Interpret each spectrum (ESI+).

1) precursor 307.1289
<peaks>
55.055 : 6% C4H7+
70.066 : 47% C4H8N+
72.082 : 55% C4H10N+
81.034 : 9% C5H5O+
85.029 : 6% C4H5O2+
86.097 : 9% C5H12N+
97.029 : 11% C5H5O2+
110.072 : 7%
111.045 : 6% C6H7O2+
115.040 : 6% C5H7O3+
116.071 : 70% C5H10NO2+
134.097 : 8% C9H12N+
162.059 : 6%
162.092 : 30% C10H12NO+
164.107 : 22% C10H14NO+
194.081 : 8% C10H12NO3+
261.126 : 8%
262.111 : 5%
263.151 : 12%
272.151 : 9%
289.120 : 14% C15H17N2O4+
307.131 : 100% C15H19N2O5+ precursor
</peaks>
Tentative composition C15H19N2O5+. Likely class: Carboxylic acids and derivatives. Retention time: 6.3 min.

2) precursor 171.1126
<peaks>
55.055 : 2%
72.045 : 3%
72.082 : 100% C4H10N+
98.097 : 23% C6H12N+
100.076 : 9% C5H10NO+
126.092 : 27% C7H12NO+
130.008 : 3%
143.118 : 37% C7H15N2O+
171.113 : 92% C8H15N2O2+ precursor
</peaks>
Ion formula C8H15N2O2+; adduct and structure open. Likely class: Carboxylic acids and derivatives. Retention time: 6.3 min.

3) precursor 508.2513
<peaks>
70.066 : 16% C4H8N+
72.082 : 6% C4H10N+
84.045 : 4% C4H6NO+
85.029 : 3%
86.097 : 7% C5H12N+
110.072 : 100% C5H8N3+
116.071 : 4%
138.067 : 4%
156.077 : 5% C6H10N3O2+
179.070 : 5% C10H11O3+
181.110 : 12% C8H13N4O+
195.089 : 4% C8H11N4O2+
209.104 : 9% C9H13N4O2+
213.099 : 59% C8H13N4O3+
249.098 : 7% C10H17O7+
284.137 : 8% C11H18N5O4+
328.118 : 5%
346.130 : 8% C18H20NO6+
405.226 : 28% C19H29N6O4+
433.221 : 10% C20H29N6O5+
490.168 : 4%
508.251 : 17% C22H34N7O7+ precursor
</peaks>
Ion C22H34N7O7+, likely [M+H]+ of C22H33N7O7; structure open. Retention time: 6.3 min.

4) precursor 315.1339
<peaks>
57.034 : 6% C3H5O+
70.066 : 9% C4H8N+
72.082 : 9% C4H10N+
73.029 : 11% C3H5O2+
85.029 : 10% C4H5O2+
86.097 : 3%
97.029 : 5% C5H5O2+
115.040 : 3%
116.071 : 12% C5H10NO2+
117.075 : 5%
122.061 : 12% C7H8NO+
127.039 : 3%
135.092 : 13% C8H11N2+
140.144 : 3%
153.103 : 57% C8H13N2O+
165.103 : 14% C9H13N2O+
171.150 : 6%
172.153 : 7%
183.113 : 100% C9H15N2O2+
225.160 : 4%
271.145 : 4% C16H19N2O2+
297.147 : 4%
</peaks>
Tentative composition C17H19N2O4+. Another ion of the same compound would help confirm this. Retention time: 6.3 min.

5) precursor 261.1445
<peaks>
70.066 : 100% C4H8N+
72.082 : 76% C4H10N+
74.061 : 14% C3H8NO+
81.034 : 15% C5H5O+
84.082 : 14% C5H10N+
86.097 : 90% C5H12N+
97.077 : 64% C5H9N2+
102.056 : 54% C4H8NO2+
114.092 : 56% C6H12NO+
120.066 : 35% C4H10NO3+
130.051 : 29% C5H8NO3+
132.102 : 25% C6H14NO2+
136.076 : 23% C8H10NO+
142.087 : 11% C7H12NO2+
166.087 : 18% C9H12NO2+
169.134 : 18% C9H17N2O+
190.108 : 13% C8H16NO4+
215.113 : 13%
215.140 : 26% C10H19N2O3+
233.129 : 17%
243.113 : 20%
244.096 : 25%
</peaks>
Ion C11H21N2O5+, likely [M+H]+ of C11H20N2O5; structure open. Likely class: Carboxylic acids and derivatives. Retention time: 6.3 min.

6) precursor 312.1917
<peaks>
69.071 : 6% C5H9+
70.066 : 51% C4H8N+
72.082 : 10% C4H10N+
81.034 : 6% C5H5O+
86.097 : 100% C5H12N+
96.045 : 15% C5H6NO+
102.056 : 6% C4H8NO2+
110.072 : 12% C5H8N3+
112.040 : 12% C5H6NO2+
116.071 : 17% C5H10NO2+
126.055 : 6% C6H8NO2+
151.039 : 8% C8H7O3+
156.078 : 6% C6H10N3O2+
169.134 : 59% C9H17N2O+
180.064 : 8%
181.098 : 9% C9H13N2O2+
197.129 : 20% C10H17N2O2+
213.124 : 11% C10H17N2O3+
258.112 : 12%
266.139 : 14% C14H20NO4+
282.134 : 6%
294.135 : 20%
</peaks>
Ion C15H26N3O4+, likely [M+H]+ of C15H25N3O4; structure open. Retention time: 6.3 min.
Ranked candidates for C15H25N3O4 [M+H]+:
- Val-pro-pro, CC(C)C(N)C(=O)N1CCCC1C(=O)N1CCCC1C(=O)O, p=0.07
- Pro-Val-Pro, CC(C)C(NC(=O)C1CCCN1)C(=O)N1CCCC1C(=O)O, p=0.05
- not listed, p=0.88

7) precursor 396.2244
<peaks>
55.055 : 2%
70.066 : 5% C4H8N+
72.082 : 43% C4H10N+
86.097 : 4% C5H12N+
110.072 : 28% C5H8N3+
114.092 : 4%
136.076 : 3%
142.087 : 3%
156.077 : 100% C6H10N3O2+
166.062 : 2%
193.099 : 2%
209.140 : 2%
216.103 : 13% C13H14NO2+
221.129 : 3%
232.098 : 2%
234.113 : 4% C13H16NO3+
237.135 : 7% C11H17N4O2+
251.139 : 9% C13H19N2O3+
255.146 : 21% C11H19N4O3+
308.114 : 3%
378.159 : 2%
396.224 : 5% C18H30N5O5+ precursor
</peaks>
Ion C18H30N5O5+, likely [M+H]+ of C18H29N5O5; structure open. Retention time: 6.3 min.

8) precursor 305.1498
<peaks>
70.066 : 17% C4H8N+
72.082 : 17% C4H10N+
81.034 : 6% C5H5O+
84.081 : 6% C5H10N+
86.097 : 64% C5H12N+
102.056 : 6% C4H8NO2+
110.072 : 11%
128.035 : 8% C5H6NO3+
132.030 : 8% C4H6NO4+
132.102 : 9% C6H14NO2+
156.077 : 13%
213.124 : 8% C10H17N2O3+
215.119 : 10% C13H15N2O+
217.098 : 24% C12H13N2O2+
218.085 : 8% C15H10N2+•
241.119 : 24% C11H17N2O4+
253.130 : 6%
259.133 : 9%
287.110 : 22%
287.141 : 10% C16H19N2O3+
288.124 : 9% C16H18NO4+
305.151 : 100% C16H21N2O4+ precursor
</peaks>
Tentative composition C16H21N2O4+. Another ion of the same compound would help confirm this. Retention time: 6.3 min.

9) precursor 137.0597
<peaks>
79.018 : 1%
79.055 : 2% C6H7+
81.071 : 4% C6H9+
91.055 : 2% C7H7+
95.050 : 31% C6H7O+
96.053 : 1%
109.029 : 1%
109.066 : 1%
109.077 : 1%
119.050 : 1% C8H7O+
137.060 : 100% C8H9O2+ precursor
</peaks>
Ion formula C8H9O2+; adduct and structure open. Retention time: 6.3 min.

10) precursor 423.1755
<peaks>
70.066 : 16% C4H8N+
72.081 : 5% C4H10N+
81.034 : 5% C5H5O+
84.045 : 3% C4H6NO+
84.081 : 4% C5H10N+
86.097 : 9% C5H12N+
110.072 : 7%
116.071 : 4% C5H10NO2+
136.076 : 3% C8H10NO+
156.077 : 3%
182.081 : 3% C9H12NO3+
196.097 : 5% C10H14NO3+
208.061 : 3% C10H10NO4+
214.108 : 43% C10H16NO4+
261.124 : 4% C14H17N2O3+
273.095 : 3%
309.146 : 3% C15H21N2O5+
329.150 : 51% C18H21N2O4+
339.153 : 4%
387.156 : 9% C20H23N2O6+
405.168 : 60% C20H25N2O7+
423.178 : 100% C20H27N2O8+ precursor
</peaks>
Ion C20H27N2O8+; neutral C20H26N2O8, RDBE 9; structure open. Retention time: 6.3 min.

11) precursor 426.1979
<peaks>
70.066 : 21% C4H8N+
72.082 : 38% C4H10N+
84.045 : 4%
86.097 : 7% C5H12N+
96.045 : 4% C5H6NO+
110.072 : 79% C5H8N3+
116.071 : 4%
128.108 : 3%
154.087 : 3%
156.077 : 100% C6H10N3O2+
183.113 : 5% C9H15N2O2+
209.129 : 9% C11H17N2O2+
251.140 : 3%
253.094 : 5% C10H13N4O4+
253.155 : 8% C13H21N2O3+
255.145 : 5% C10H23O7+
265.129 : 4% C11H21O7+
271.104 : 22% C10H15N4O5+
279.135 : 7% C14H19N2O4+
293.163 : 3%
408.186 : 5%
408.253 : 4%
</peaks>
Ion C18H28N5O7+, likely [M+H]+ of C18H27N5O7; structure open. Likely class: Polypeptides. Retention time: 6.3 min.

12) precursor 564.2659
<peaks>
70.066 : 100% C4H8N+
74.061 : 13% C3H8NO+
84.045 : 11% C4H6NO+
110.072 : 11% C5H8N3+
116.071 : 59% C5H10NO2+
136.076 : 43% C8H10NO+
171.077 : 12% C7H11N2O3+
181.098 : 13% C9H13N2O2+
185.093 : 17% C8H13N2O3+
199.108 : 23% C9H15N2O3+
203.103 : 47% C8H15N2O4+
233.129 : 53% C13H17N2O2+
261.124 : 46% C14H17N2O3+
268.130 : 41% C12H18N3O4+
286.141 : 25% C12H20N3O5+
344.160 : 12% C15H24N2O7+•
362.173 : 15% C18H24N3O5+
401.205 : 25% C17H29N4O7+
413.184 : 16% C21H25N4O5+
431.196 : 15%
438.142 : 11%
449.205 : 12% C21H29N4O7+
</peaks>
Ion C26H38N5O9+, likely [M+H]+ of C26H37N5O9; structure open. Retention time: 6.3 min.
Ranked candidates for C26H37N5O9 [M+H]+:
- CC(O)C(NC(=O)C1CCCN1C(=O)C(N)Cc1ccc(O)cc1)C(=O)NC(CO)C(=O)N1CCCC1C(=O)O (in silico), p=0.10
- not listed, p=0.90

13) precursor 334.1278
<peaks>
70.066 : 13% C4H8N+
72.082 : 5% C4H10N+
73.029 : 5% C3H5O2+
81.034 : 5% C5H5O+
84.045 : 5% C4H6NO+
86.097 : 14% C5H12N+
110.072 : 7%
130.050 : 4% C5H8NO3+
130.087 : 10% C6H12NO2+
131.050 : 7% C9H7O+
175.108 : 8%
176.093 : 7% C7H14NO4+
202.108 : 29% C9H16NO4+
209.129 : 6%
225.160 : 4%
270.113 : 10%
286.108 : 24% C16H16NO4+
298.108 : 6% C17H16NO4+
316.119 : 29% C17H18NO5+
317.116 : 4%
317.152 : 5%
334.132 : 100% C17H20NO6+ precursor
</peaks>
Best formula C17H19NO6 as [M+H]+; not identified further. Retention time: 6.3 min.

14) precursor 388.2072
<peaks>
70.066 : 100% C4H8N+
72.082 : 42% C4H10N+
81.034 : 11% C5H5O+
84.045 : 18% C4H6NO+
84.082 : 18% C5H10N+
86.097 : 45% C5H12N+
96.045 : 11% C5H6NO+
97.029 : 10% C5H5O2+
110.071 : 24% C5H8N3+
116.071 : 42% C5H10NO2+
126.055 : 10% C6H8NO2+
130.087 : 15% C6H12NO2+
144.102 : 89% C7H14NO2+
146.081 : 12% C6H12NO3+
158.118 : 11% C8H16NO2+
173.093 : 11% C7H13N2O3+
217.119 : 73% C9H17N2O4+
245.114 : 25% C10H17N2O5+
286.117 : 13% C12H18N2O6+•
302.137 : 11% C12H20N3O6+
370.142 : 13%
388.202 : 19%
</peaks>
Ion C17H30N3O7+, likely [M+H]+ of C17H29N3O7; structure open. Retention time: 6.3 min.

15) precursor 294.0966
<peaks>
70.066 : 29% C4H8N+
72.081 : 14% C4H10N+
81.034 : 19% C5H5O+
86.097 : 54%
96.045 : 65% C5H6NO+
110.072 : 17%
113.060 : 20% C6H9O2+
114.056 : 14% C5H8NO2+
116.071 : 11% C5H10NO2+
120.081 : 100% C8H10N+
128.071 : 14% C6H10NO2+
137.060 : 12% C8H9O2+
164.071 : 21% C9H10NO2+
179.071 : 32% C10H11O3+
191.119 : 33%
216.066 : 12% C12H10NO3+
223.108 : 12%
248.131 : 13%
250.072 : 15% C12H12NO5+
276.088 : 17% C14H14NO5+
276.125 : 38%
294.098 : 67% C14H16NO6+ precursor
</peaks>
Tentative composition C14H16NO6+. Retention time: 6.3 min.

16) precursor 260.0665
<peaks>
70.066 : 7%
72.082 : 2%
84.082 : 4%
86.097 : 11%
96.045 : 15% C5H6NO+
97.077 : 6%
102.056 : 6%
119.049 : 4% C8H7O+
123.045 : 4% C7H7O2+
133.032 : 3%
147.045 : 5% C9H7O2+
165.055 : 4% C9H9O3+
186.132 : 3%
198.067 : 8% C11H8N3O+
214.062 : 10% C11H8N3O2+
214.107 : 3%
214.127 : 6%
214.145 : 4%
232.072 : 94% C11H10N3O3+
233.075 : 3%
242.057 : 11% C12H8N3O3+
260.066 : 100% C12H10N3O4+ precursor
</peaks>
Ion C12H10N3O4+, likely [M+H]+ of C12H9N3O4; structure open. Retention time: 6.3 min.

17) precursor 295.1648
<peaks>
69.071 : 5% C5H9+
70.066 : 7% C4H8N+
81.034 : 3%
84.081 : 3%
86.097 : 100% C5H12N+
110.061 : 4% C6H8NO+
110.071 : 3%
136.076 : 4%
142.033 : 3%
152.057 : 5%
163.039 : 5% C9H7O3+
165.055 : 3%
182.082 : 8% C9H12NO3+
194.082 : 4%
200.104 : 6%
232.098 : 4%
249.130 : 3%
250.110 : 6%
251.103 : 5% C12H15N2O4+
277.122 : 4%
278.105 : 3%
295.167 : 15% C15H23N2O4+ precursor
</peaks>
Ion formula C15H23N2O4+; adduct and structure open. Likely class: Carboxylic acids and derivatives. Retention time: 6.3 min.

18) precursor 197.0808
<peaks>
59.050 : 2%
69.034 : 5% C4H5O+
70.066 : 6%
72.082 : 6%
81.034 : 2%
83.050 : 4%
87.045 : 13% C4H7O2+
95.086 : 2%
98.061 : 2%
109.029 : 9% C6H5O2+
109.065 : 6% C7H9O+
111.045 : 31% C6H7O2+
123.081 : 3%
133.065 : 2%
137.060 : 100% C8H9O2+
138.064 : 2%
140.035 : 2%
151.076 : 21% C9H11O2+
161.059 : 2%
169.134 : 5%
179.071 : 53% C10H11O3+
179.119 : 4%
</peaks>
Ion C10H13O4+, likely [M+H]+ of C10H12O4; structure open. Retention time: 6.4 min.

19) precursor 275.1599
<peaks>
70.066 : 11% C4H8N+
72.082 : 10% C4H10N+
81.034 : 12% C5H5O+
84.082 : 21% C5H10N+
86.097 : 7% C5H12N+
102.092 : 5% C5H12NO+
110.072 : 2%
111.044 : 3%
116.071 : 26% C5H10NO2+
118.087 : 8% C5H12NO2+
120.081 : 4% C8H10N+
130.087 : 20% C6H12NO2+
142.159 : 2%
158.118 : 3%
165.102 : 2%
183.150 : 18% C10H19N2O+
229.155 : 100% C11H21N2O3+
230.138 : 6%
230.164 : 2%
231.087 : 3%
240.114 : 4%
257.094 : 3%
</peaks>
Ion C12H23N2O5+, likely [M+H]+ of C12H22N2O5; structure open. Retention time: 6.4 min.

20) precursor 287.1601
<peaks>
70.066 : 18% C4H8N+
72.082 : 22% C4H10N+
76.040 : 4% C2H6NO2+
86.097 : 12% C5H12N+
110.072 : 4%
111.045 : 7% C6H7O2+
116.071 : 24% C5H10NO2+
118.087 : 4%
128.071 : 6% C6H10NO2+
143.119 : 15% C7H15N2O+
144.102 : 100% C7H14NO2+
171.113 : 6% C8H15N2O2+
178.087 : 7% C10H12NO2+
188.092 : 4%
189.124 : 4%
199.099 : 6%
200.109 : 5%
224.109 : 5%
241.155 : 5% C12H21N2O3+
242.118 : 9%
270.078 : 5%
270.113 : 41%
</peaks>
Ion C13H23N2O5+, likely [M+H]+ of C13H22N2O5; structure open. Retention time: 6.4 min.

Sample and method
Source given for the study: cereal vinegar sediment (food)
Instrument: Q Exactive HF-X
Preparation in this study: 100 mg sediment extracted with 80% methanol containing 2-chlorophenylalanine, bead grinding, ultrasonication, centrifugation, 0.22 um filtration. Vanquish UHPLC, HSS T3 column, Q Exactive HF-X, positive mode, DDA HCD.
This injection: method: positive mode, HSS T3, Q Exactive HF-X; extract: 80% methanol; material: cereal vinegar sediment
Dataset: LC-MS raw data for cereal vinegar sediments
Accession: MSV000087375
